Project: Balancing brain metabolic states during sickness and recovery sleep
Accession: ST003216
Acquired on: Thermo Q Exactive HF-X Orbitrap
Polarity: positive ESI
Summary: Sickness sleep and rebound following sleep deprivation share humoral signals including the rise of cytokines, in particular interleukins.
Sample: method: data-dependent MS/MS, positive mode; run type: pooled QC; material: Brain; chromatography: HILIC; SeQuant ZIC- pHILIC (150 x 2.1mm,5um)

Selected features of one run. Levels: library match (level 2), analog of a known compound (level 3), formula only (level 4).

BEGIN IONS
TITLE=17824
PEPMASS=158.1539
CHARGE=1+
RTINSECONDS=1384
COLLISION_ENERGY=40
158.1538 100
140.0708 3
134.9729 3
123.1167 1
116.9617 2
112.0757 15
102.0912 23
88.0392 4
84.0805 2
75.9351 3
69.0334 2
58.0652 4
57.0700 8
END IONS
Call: Ion formula C9H20NO+; adduct and structure open. Confidence 0.95.
Annotated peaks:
  57.0700 C4H9+
  58.0652 C3H8N+
  69.0334 C4H5O+
  84.0805 C5H10N+
  102.0912 C5H12NO+
  123.1167 C9H15+
  158.1538 precursor

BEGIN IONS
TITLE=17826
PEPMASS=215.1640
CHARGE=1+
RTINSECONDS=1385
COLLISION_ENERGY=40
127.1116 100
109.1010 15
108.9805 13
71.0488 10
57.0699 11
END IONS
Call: Ion formula C12H23O3+; adduct and structure open. Confidence 0.96.
Annotated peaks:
  57.0699 C4H9+
  71.0488 C4H7O+
  109.1010 C8H13+
  127.1116 C8H15O+

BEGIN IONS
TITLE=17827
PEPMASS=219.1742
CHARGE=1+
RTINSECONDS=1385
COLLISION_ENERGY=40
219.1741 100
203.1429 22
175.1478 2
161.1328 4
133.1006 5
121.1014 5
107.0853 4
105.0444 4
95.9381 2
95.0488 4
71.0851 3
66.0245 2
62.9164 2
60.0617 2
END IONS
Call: Ion formula C15H23O+; adduct and structure open. Confidence 1.00.
Annotated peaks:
  71.0851 C5H11+
  95.0488 C6H7O+
  107.0853 C8H11+
  121.1014 C9H13+
  133.1006 C10H13+
  161.1328 C12H17+
  175.1478 C13H19+
  203.1429 C14H19O+
  219.1741 precursor

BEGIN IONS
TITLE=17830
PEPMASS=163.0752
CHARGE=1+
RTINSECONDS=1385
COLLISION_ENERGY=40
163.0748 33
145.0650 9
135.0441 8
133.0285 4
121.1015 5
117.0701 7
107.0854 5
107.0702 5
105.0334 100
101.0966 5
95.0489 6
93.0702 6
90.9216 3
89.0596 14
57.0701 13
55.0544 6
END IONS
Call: Ion formula C10H11O2+; adduct and structure open. Confidence 1.00.
Annotated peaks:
  55.0544 C4H7+
  93.0702 C7H9+
  95.0489 C6H7O+
  105.0334 C7H5O+
  107.0854 C8H11+
  117.0701 C9H9+
  133.0285 C8H5O2+
  135.0441 C8H7O2+
  145.0650 C10H9O+
  163.0748 precursor
Chance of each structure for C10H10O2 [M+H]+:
  Benzoylacetone, CC(=O)CC(=O)c1ccccc1: 0.18
  something else: 0.82

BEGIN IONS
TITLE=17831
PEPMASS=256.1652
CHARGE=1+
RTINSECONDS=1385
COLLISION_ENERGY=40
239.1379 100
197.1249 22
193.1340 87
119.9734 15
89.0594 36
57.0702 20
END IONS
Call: Ion C12H22N3O3+, likely [M+NH4]+ of C12H18N2O3; structure open. Confidence 0.89.
Annotated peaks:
  57.0702 C4H9+
  193.1340 C11H17N2O+
  239.1379 C12H19N2O3+

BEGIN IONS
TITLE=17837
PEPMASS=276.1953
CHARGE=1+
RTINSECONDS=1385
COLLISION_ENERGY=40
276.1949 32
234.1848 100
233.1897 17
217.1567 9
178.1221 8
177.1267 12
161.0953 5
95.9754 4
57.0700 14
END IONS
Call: Ion formula C17H26NO2+; adduct and structure open. Confidence 0.93.
Annotated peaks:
  57.0700 C4H9+
  161.0953 C11H13O+
  177.1267 C12H17O+
  178.1221 C11H16NO+
  233.1897 C16H25O+
  234.1848 C15H24NO+
  276.1949 precursor
Chance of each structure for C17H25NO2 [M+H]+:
  CC(C)(C)c1cc(C2CC(=O)N2)cc(C(C)(C)C)c1O (in silico): 0.10
  3-(3,5-ditert-butyl-2-hydroxyphenyl)prop-2-enamide, CC(C)(C)c1cc(C=CC(N)=O)c(O)c(C(C)(C)C)c1: 0.03
  something else: 0.87

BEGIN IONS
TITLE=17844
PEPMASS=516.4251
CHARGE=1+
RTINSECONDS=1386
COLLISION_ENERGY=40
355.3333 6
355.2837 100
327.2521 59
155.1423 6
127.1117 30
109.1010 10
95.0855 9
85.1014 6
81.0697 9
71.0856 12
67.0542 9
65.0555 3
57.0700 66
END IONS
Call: Ion C29H58NO6+, likely [M+NH4]+ of C29H54O6; structure open. Confidence 0.99.
Annotated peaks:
  57.0700 C4H9+
  67.0542 C5H7+
  71.0856 C5H11+
  81.0697 C6H9+
  85.1014 C6H13+
  95.0855 C7H11+
  109.1010 C8H13+
  127.1117 C8H15O+
  155.1423 C10H19O+
  327.2521 C19H35O4+
  355.2837 C21H39O4+

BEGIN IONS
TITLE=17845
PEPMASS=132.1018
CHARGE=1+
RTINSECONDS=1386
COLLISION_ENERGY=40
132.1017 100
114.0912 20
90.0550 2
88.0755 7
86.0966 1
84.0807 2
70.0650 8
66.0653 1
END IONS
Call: C6H13NO2, [M+H]+: 4-(2-Hydroxyethyl)morpholine or an isomer (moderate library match). OCCN1CCOCC1.
Annotated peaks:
  70.0650 C4H8N+
  84.0807 C5H10N+
  86.0966 C5H12N+
  88.0755 C4H10NO+
  114.0912 C6H12NO+
  132.1017 precursor

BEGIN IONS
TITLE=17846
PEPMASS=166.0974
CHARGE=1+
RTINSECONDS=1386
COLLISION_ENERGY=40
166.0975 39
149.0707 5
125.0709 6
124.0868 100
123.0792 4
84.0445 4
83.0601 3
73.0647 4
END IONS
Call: Ion formula C8H12N3O+; adduct and structure open. Confidence 0.99.
Annotated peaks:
  73.0647 C4H9O+
  124.0868 C6H10N3+
  125.0709 C6H9N2O+
  149.0707 C8H9N2O+
  166.0975 precursor

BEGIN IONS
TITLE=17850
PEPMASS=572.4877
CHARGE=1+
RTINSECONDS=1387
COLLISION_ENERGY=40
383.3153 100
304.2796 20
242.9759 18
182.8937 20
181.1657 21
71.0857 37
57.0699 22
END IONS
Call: [M+NH4]+ of TG 30:0, C33H62O6 (rule-based lipid annotation).
Annotated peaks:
  57.0699 C4H9+
  71.0857 C5H11+
  383.3153 C23H43O4+

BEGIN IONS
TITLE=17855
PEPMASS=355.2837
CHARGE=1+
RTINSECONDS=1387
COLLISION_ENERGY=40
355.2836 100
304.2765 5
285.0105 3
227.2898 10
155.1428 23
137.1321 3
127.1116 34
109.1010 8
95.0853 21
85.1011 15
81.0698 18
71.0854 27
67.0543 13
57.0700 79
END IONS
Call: Ion formula C21H39O4+; adduct and structure open. May be an in-source fragment. Confidence 0.98.
Annotated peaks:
  57.0700 C4H9+
  67.0543 C5H7+
  71.0854 C5H11+
  81.0698 C6H9+
  85.1011 C6H13+
  95.0853 C7H11+
  109.1010 C8H13+
  127.1116 C8H15O+
  155.1428 C10H19O+
  355.2836 precursor

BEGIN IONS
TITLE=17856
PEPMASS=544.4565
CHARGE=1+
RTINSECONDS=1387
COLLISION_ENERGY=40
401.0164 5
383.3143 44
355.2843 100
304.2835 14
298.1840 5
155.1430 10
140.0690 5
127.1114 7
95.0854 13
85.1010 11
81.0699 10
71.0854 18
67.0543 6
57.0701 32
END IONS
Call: Ion C31H62NO6+, likely [M+NH4]+ of C31H58O6; structure open. Confidence 0.98.
Annotated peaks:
  57.0701 C4H9+
  67.0543 C5H7+
  71.0854 C5H11+
  81.0699 C6H9+
  85.1010 C6H13+
  95.0854 C7H11+
  127.1114 C8H15O+
  155.1430 C10H19O+
  304.2835 C17H38NO3+
  355.2843 C21H39O4+
  383.3143 C23H43O4+

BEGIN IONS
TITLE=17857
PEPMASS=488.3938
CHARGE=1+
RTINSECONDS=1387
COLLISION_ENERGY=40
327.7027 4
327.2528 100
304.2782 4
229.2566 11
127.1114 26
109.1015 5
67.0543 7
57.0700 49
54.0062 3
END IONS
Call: Ion formula C27H54NO6+; adduct and structure open. Confidence 1.00.
Annotated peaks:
  57.0700 C4H9+
  67.0543 C5H7+
  109.1015 C8H13+
  127.1114 C8H15O+
  327.2528 C19H35O4+

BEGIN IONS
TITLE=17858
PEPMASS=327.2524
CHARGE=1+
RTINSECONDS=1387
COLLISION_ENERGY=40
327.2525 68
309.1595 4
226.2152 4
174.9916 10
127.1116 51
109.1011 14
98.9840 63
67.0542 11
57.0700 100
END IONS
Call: Ion formula C19H35O4+; adduct and structure open. May be an in-source fragment. Confidence 0.97.
Annotated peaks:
  57.0700 C4H9+
  67.0542 C5H7+
  109.1011 C8H13+
  127.1116 C8H15O+
  327.2525 precursor

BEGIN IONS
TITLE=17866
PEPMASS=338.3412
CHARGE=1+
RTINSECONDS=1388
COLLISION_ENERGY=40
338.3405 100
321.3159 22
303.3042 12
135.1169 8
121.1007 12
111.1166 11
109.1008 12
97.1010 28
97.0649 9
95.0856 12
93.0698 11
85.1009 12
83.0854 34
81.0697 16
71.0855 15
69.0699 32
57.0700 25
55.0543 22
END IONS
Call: [M+H]+ of FA 22:1 amide, C22H43NO; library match, given at the level the spectrum supports.
Annotated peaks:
  55.0543 C4H7+
  57.0700 C4H9+
  69.0699 C5H9+
  71.0855 C5H11+
  81.0697 C6H9+
  83.0854 C6H11+
  85.1009 C6H13+
  93.0698 C7H9+
  95.0856 C7H11+
  97.0649 C6H9O+
  97.1010 C7H13+
  109.1008 C8H13+
  111.1166 C8H15+
  121.1007 C9H13+
  135.1169 C10H15+
  303.3042 C22H39+
  321.3159 C22H41O+
  338.3405 precursor

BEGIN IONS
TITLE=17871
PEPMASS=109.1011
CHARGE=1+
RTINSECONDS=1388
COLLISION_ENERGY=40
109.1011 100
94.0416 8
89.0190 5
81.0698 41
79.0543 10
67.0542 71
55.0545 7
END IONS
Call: Ion formula C8H13+; adduct and structure open. Confidence 1.00.
Annotated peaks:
  55.0545 C4H7+
  67.0542 C5H7+
  79.0543 C6H7+
  81.0698 C6H9+
  109.1011 precursor

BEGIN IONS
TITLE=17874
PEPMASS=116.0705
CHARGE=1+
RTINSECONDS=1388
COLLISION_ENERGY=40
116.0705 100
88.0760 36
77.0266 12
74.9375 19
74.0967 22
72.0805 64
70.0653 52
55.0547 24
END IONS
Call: Ion formula C5H10NO2+; adduct and structure open. Confidence 0.98.
Annotated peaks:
  55.0547 C4H7+
  70.0653 C4H8N+
  72.0805 C4H10N+
  88.0760 C4H10NO+
  116.0705 precursor

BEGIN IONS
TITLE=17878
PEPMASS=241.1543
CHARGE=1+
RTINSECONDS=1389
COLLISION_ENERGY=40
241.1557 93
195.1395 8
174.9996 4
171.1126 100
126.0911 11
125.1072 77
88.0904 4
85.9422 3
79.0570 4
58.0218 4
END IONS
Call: Ion formula C12H21N2O3+; adduct and structure open. Confidence 0.91.
Annotated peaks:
  125.1072 C7H13N2+
  126.0911 C7H12NO+
  171.1126 C8H15N2O2+
  241.1557 precursor

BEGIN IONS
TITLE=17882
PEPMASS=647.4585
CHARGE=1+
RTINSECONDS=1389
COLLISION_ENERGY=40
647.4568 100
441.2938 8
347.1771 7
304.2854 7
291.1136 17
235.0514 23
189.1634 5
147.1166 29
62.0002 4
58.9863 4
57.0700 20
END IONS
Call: Ion C42H64O3P+, likely [M+H]+ of C42H63O3P; structure open. Confidence 0.94.
Annotated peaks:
  57.0700 C4H9+
  147.1166 C11H15+
  189.1634 C14H21+
  235.0514 C12H12O3P+
  291.1136 C16H20O3P+
  347.1771 C20H28O3P+
  647.4568 precursor
Chance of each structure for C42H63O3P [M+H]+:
  Irgafos 168, CC(C)(C)c1ccc(OP(Oc2ccc(C(C)(C)C)cc2C(C)(C)C)Oc2ccc(C(C)(C)C)cc2C(C)(C)C)c(C(C)(C)C)c1: 0.30
  tris(3,5-ditert-butylphenyl) phosphite, CC(C)(C)c1cc(OP(Oc2cc(C(C)(C)C)cc(C(C)(C)C)c2)Oc2cc(C(C)(C)C)cc(C(C)(C)C)c2)cc(C(C)(C)C)c1: 0.07
  something else: 0.63

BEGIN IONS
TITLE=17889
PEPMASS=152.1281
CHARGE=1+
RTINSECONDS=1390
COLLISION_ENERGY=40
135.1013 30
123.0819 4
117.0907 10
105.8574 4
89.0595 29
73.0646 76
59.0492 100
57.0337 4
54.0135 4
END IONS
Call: Ion C6H18NO3+, likely [M+NH4]+ of C6H14O3; structure open. Confidence 0.96.
Annotated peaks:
  59.0492 C3H7O+
  73.0646 C4H9O+
  89.0595 C4H9O2+
  117.0907 C6H13O2+
  135.1013 C6H15O3+

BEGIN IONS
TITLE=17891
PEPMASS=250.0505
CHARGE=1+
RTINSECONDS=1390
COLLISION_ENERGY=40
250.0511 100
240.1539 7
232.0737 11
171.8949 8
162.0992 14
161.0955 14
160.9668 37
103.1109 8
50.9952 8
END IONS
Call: Unknown.

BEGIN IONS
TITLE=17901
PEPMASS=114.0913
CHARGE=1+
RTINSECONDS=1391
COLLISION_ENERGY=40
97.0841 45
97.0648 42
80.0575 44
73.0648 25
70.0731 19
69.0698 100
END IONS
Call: Ion formula C6H12NO+; adduct and structure open. Confidence 1.00.
Annotated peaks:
  69.0698 C5H9+
  73.0648 C4H9O+
  97.0648 C6H9O+

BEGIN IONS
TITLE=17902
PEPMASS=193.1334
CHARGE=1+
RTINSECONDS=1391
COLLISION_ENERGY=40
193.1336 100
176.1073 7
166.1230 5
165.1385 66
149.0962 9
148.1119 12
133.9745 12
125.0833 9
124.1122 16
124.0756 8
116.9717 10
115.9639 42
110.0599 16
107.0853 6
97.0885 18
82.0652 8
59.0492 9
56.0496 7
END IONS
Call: Ion formula C11H17N2O+; adduct and structure open. Confidence 0.94.
Annotated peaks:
  56.0496 C3H6N+
  59.0492 C3H7O+
  82.0652 C5H8N+
  107.0853 C8H11+
  110.0599 C6H8NO+
  124.0756 C7H10NO+
  124.1122 C8H14N+
  148.1119 C10H14N+
  149.0962 C10H13O+
  165.1385 C10H17N2+
  166.1230 C10H16NO+
  176.1073 C11H14NO+
  193.1336 precursor

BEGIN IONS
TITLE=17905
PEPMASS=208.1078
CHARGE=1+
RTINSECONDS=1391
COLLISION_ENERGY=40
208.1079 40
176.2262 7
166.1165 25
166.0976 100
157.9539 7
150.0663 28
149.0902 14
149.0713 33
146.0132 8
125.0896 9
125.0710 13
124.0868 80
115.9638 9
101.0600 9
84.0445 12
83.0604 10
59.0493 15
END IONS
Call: Ion formula C10H14N3O2+; adduct and structure open. Confidence 0.99.
Annotated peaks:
  59.0493 C3H7O+
  83.0604 C4H7N2+
  84.0445 C4H6NO+
  101.0600 C5H9O2+
  124.0868 C6H10N3+
  125.0710 C6H9N2O+
  149.0713 C8H9N2O+
  150.0663 C7H8N3O+
  166.0976 C8H12N3O+
  208.1079 precursor

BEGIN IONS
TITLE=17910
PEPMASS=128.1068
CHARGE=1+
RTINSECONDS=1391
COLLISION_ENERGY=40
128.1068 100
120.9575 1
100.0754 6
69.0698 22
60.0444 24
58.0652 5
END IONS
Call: Ion formula C7H14NO+; adduct and structure open. Confidence 1.00.
Annotated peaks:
  58.0652 C3H8N+
  60.0444 C2H6NO+
  69.0698 C5H9+
  100.0754 C5H10NO+
  128.1068 precursor

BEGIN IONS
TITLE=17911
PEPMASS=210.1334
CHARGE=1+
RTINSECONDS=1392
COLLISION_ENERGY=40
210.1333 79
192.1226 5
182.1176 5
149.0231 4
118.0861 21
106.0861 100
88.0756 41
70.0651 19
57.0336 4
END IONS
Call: Ion formula C8H20NO5+; adduct and structure open. Likely class: Organonitrogen compounds. Confidence 1.00.
Annotated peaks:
  70.0651 C4H8N+
  88.0756 C4H10NO+
  106.0861 C4H12NO2+
  118.0861 C5H12NO2+
  192.1226 C8H18NO4+
  210.1333 precursor

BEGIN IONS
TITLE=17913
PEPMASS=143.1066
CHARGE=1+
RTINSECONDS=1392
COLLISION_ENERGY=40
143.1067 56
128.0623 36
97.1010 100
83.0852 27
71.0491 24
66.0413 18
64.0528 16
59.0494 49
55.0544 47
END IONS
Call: Ion C8H15O2+, likely [M+H]+ of C8H14O2; structure open. Confidence 0.74.
Annotated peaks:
  55.0544 C4H7+
  59.0494 C3H7O+
  71.0491 C4H7O+
  83.0852 C6H11+
  97.1010 C7H13+
  143.1067 precursor

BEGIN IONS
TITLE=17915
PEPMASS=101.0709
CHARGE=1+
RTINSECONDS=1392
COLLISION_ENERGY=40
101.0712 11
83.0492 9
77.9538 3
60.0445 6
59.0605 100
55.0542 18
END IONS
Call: Ion C4H9N2O+, likely [M+H]+ of C4H8N2O; structure open. Confidence 0.97.
Annotated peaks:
  59.0605 C2H7N2+
  60.0445 C2H6NO+
  101.0712 precursor

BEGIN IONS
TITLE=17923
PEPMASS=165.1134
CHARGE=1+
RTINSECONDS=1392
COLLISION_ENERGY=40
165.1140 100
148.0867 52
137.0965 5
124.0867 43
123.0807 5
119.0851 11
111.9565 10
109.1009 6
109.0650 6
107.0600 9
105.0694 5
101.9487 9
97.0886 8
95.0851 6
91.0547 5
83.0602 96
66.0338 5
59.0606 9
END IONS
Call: Ion formula C8H13N4+; adduct and structure open. Confidence 1.00.
Annotated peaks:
  59.0606 C2H7N2+
  66.0338 C4H4N+
  83.0602 C4H7N2+
  107.0600 C6H7N2+
  124.0867 C6H10N3+
  148.0867 C8H10N3+
  165.1140 precursor
